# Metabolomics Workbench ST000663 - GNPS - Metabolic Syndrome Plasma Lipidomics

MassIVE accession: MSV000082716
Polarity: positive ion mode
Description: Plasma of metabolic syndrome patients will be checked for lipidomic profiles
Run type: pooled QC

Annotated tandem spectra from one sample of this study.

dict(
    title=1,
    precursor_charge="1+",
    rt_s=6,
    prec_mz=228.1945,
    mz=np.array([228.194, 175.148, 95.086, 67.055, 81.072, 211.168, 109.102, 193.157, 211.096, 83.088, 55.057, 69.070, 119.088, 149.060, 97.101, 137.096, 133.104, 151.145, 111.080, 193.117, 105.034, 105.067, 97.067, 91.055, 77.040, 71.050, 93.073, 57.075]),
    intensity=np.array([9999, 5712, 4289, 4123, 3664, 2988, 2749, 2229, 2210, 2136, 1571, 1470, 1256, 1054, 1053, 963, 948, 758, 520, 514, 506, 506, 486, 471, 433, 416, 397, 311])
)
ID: Main product ions: 175.148 C13H19+, 95.086 C7H11+, 67.055 C5H7+. Composition C13H26NO2+; not identified further.

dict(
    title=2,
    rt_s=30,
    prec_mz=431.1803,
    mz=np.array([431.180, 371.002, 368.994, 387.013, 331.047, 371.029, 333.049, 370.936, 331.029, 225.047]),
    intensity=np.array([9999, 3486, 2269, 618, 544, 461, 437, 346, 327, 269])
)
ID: No annotation.

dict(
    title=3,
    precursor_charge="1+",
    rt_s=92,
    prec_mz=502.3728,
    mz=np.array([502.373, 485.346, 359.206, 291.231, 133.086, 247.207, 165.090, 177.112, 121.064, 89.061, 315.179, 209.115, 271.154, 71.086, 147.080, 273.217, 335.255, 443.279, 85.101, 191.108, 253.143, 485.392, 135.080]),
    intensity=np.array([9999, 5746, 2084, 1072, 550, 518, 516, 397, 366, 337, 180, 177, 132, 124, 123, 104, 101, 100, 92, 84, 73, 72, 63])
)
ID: Likely formula C27H48O7 ([M+NH4]+, ion C27H52NO7+). Likely class: Benzene and substituted derivatives.
Ranked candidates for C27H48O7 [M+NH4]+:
- CCCCCCC(C)(C)c1ccc(OCCOCCOCCOCCOCCOCCO)cc1 13%
- CCCCCCCCCc1ccc(OCCOCCOCCOCCOCCOCCO)cc1 12%
- something else 75%

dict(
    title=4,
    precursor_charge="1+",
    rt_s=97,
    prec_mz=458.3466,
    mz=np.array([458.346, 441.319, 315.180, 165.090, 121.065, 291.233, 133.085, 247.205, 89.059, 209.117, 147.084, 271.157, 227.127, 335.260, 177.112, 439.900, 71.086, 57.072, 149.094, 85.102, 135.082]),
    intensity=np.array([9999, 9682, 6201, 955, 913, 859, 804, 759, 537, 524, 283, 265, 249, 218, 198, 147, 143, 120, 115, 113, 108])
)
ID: Main product ions: 441.319 C25H45O6+, 315.180 C16H27O6+, 165.090 C10H13O2+, 121.065 C8H9O+. Likely formula C25H44O6 ([M+NH4]+, ion C25H48NO6+).
Ranked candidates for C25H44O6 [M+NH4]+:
- CCCCCCC(C)(C)c1ccc(OCCOCCOCCOCCOCCO)cc1 50%
- CCCCCCCCCc1ccc(OCCOCCOCCOCCOCCO)cc1 6%
- CCC(C)CCC(CC)c1ccc(OCCOCCOCCOCCOCCO)cc1 4%
- CCCCCC(C)(CC)c1ccc(OCCOCCOCCOCCOCCO)cc1 4%
- something else 36%

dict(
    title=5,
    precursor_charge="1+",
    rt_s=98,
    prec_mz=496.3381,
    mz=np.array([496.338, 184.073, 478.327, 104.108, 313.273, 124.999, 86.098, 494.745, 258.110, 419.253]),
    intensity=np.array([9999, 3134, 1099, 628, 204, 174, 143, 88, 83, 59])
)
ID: Peaks explained: 478.327 C24H49NO6P+, 184.073 C5H15NO4P+, 104.108 C5H14NO+. Fragments are those of a lysophosphatidylcholine. Mass fits LPC 16:0, C24H50NO7P, as [M+H]+.

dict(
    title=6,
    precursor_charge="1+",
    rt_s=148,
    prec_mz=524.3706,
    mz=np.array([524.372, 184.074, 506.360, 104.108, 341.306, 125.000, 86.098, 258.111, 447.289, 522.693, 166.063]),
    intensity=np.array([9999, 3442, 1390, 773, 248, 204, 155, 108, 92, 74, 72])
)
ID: LPC 18:0, C26H54NO7P, [M+H]+; lysophosphatidylcholine by its class-specific fragments. Branching and the place of the chain on the backbone are not determined.

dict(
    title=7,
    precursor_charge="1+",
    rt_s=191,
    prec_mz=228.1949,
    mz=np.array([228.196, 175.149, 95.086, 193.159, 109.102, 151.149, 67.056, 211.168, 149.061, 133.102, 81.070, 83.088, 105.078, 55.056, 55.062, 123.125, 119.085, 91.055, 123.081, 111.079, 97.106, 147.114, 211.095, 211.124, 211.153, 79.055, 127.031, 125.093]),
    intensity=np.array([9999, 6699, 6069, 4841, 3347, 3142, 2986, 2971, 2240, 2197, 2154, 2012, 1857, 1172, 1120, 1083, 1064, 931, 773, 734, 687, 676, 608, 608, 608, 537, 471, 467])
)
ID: Composition C13H26NO2+; not identified further. Likely class: Fatty Acyls.

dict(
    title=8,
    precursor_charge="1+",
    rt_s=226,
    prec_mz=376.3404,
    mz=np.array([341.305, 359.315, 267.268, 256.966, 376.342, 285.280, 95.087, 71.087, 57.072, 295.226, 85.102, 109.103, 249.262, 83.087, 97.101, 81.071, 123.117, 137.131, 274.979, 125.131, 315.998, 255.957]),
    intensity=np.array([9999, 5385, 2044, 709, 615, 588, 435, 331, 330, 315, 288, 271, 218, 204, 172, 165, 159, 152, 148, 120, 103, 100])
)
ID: Likely formula C21H42O4 ([M+NH4]+, ion C21H46NO4+). Likely class: Glycerolipids.

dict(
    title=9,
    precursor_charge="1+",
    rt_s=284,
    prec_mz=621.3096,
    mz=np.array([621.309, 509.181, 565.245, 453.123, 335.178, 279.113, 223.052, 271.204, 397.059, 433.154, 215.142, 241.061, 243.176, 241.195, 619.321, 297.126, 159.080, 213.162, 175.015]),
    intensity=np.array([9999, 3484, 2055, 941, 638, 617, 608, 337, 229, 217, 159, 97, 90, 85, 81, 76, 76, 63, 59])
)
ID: Likely formula C33H50O7P2 ([M+H]+, ion C33H51O7P2+). Likely class: Benzene and substituted derivatives.
Ranked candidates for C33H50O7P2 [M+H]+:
- CC(C)(C)c1ccc(OP2OCC3(CO2)COP(=O)(Oc2ccc(C(C)(C)C)cc2C(C)(C)C)OC3)c(C(C)(C)C)c1 30%
- CC(C)(C)c1ccc(OP2(=O)OCC3(CO2)COP(=O)(c2ccc(C(C)(C)C)cc2C(C)(C)C)OC3)c(C(C)(C)C)c1 (in silico) 4%
- something else 66%

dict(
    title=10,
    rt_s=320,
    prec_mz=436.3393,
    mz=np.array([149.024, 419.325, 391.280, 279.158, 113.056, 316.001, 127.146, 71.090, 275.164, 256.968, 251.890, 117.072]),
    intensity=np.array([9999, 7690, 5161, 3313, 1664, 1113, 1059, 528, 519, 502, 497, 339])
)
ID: Unassigned.

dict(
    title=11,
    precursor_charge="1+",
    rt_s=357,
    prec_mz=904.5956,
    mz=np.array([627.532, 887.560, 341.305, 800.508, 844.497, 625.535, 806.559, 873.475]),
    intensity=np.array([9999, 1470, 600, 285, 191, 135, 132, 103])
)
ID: Likely formula C47H83O13P ([M+NH4]+, ion C47H87NO13P+). Likely class: Glycerophospholipids.

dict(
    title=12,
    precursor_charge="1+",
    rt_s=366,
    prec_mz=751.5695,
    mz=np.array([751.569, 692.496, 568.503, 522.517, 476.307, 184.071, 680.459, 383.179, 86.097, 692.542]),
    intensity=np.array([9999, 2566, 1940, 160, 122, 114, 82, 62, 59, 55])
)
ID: Lipid SM 36:2;O2 (C41H81N2O6P, [M+Na]+); chains and positions are not fixed.

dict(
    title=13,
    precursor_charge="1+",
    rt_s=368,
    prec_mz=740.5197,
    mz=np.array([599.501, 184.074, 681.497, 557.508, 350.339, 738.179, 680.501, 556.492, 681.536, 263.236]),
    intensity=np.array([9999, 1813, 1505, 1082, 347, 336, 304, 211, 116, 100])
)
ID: Main product ions: 599.501 C39H67O4+, 557.508 C34H70O3P+, 184.074 C5H15NO4P+. Composition C41H75NO8P+; not identified further. Likely class: Glycerophospholipids.

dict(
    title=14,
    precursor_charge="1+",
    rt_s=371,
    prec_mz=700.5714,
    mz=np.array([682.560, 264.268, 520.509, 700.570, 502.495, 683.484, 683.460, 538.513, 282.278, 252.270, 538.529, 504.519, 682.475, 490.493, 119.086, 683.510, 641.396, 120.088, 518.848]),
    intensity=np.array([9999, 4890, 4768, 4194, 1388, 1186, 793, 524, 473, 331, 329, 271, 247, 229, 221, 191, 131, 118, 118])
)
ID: Peaks explained: 682.560 C40H76NO7+, 520.509 C34H66NO2+, 502.495 C34H64NO+, 264.268 C18H34N+. hexosylceramide; HexCer 18:1;O2/16:0; C40H77NO8; [M+H]+. Double-bond positions are not determined.

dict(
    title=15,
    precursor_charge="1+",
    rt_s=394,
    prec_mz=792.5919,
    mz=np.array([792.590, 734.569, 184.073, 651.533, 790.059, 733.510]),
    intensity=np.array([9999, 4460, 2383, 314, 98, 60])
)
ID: ether phosphatidylcholine; PC O-38:6; C46H82NO7P; [M+H]+.

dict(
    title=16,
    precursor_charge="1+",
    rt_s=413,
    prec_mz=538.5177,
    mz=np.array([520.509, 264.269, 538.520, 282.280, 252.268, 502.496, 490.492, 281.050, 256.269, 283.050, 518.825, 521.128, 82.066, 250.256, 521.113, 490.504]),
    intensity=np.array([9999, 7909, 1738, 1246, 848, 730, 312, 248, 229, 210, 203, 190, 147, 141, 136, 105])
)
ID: Assigned ions: 520.509 C34H66NO2+, 282.280 C18H36NO+, 264.269 C18H34N+, 252.268 C17H34N+. Head-group and chain ions give ceramide: Cer 18:1;O2/16:0, C34H67NO3, [M+H]+.

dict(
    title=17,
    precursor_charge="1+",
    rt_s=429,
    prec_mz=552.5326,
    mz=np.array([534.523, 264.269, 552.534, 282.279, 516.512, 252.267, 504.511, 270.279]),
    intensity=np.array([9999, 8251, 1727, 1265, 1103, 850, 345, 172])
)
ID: Cer 18:1;O2/17:0, C35H69NO3, [M+H]+; ceramide by its class-specific fragments. Double-bond positions are not determined.

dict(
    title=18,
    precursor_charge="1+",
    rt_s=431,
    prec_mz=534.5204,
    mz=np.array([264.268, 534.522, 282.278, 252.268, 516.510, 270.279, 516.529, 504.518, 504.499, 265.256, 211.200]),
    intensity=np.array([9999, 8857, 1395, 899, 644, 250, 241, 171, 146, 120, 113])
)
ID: Main product ions: 282.278 C18H36NO+, 264.268 C18H34N+, 252.268 C17H34N+. Composition C35H68NO2+; not identified further. Likely class: Sphingolipids.

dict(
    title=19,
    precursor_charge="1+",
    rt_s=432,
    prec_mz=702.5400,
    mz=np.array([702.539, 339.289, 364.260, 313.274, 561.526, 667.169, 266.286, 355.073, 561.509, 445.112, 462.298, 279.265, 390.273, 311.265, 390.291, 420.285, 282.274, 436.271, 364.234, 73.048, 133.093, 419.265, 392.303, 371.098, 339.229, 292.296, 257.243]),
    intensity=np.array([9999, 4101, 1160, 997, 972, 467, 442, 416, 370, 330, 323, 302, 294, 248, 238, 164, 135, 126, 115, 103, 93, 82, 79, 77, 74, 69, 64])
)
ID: Likely formula C39H76NO7P ([M+H]+, ion C39H77NO7P+). Likely class: Glycerophospholipids.

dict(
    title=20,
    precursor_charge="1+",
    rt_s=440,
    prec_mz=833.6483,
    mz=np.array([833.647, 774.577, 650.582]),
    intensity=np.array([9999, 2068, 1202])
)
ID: Lipid SM 42:3;O2 (C47H91N2O6P, [M+Na]+); chains and positions are not fixed.
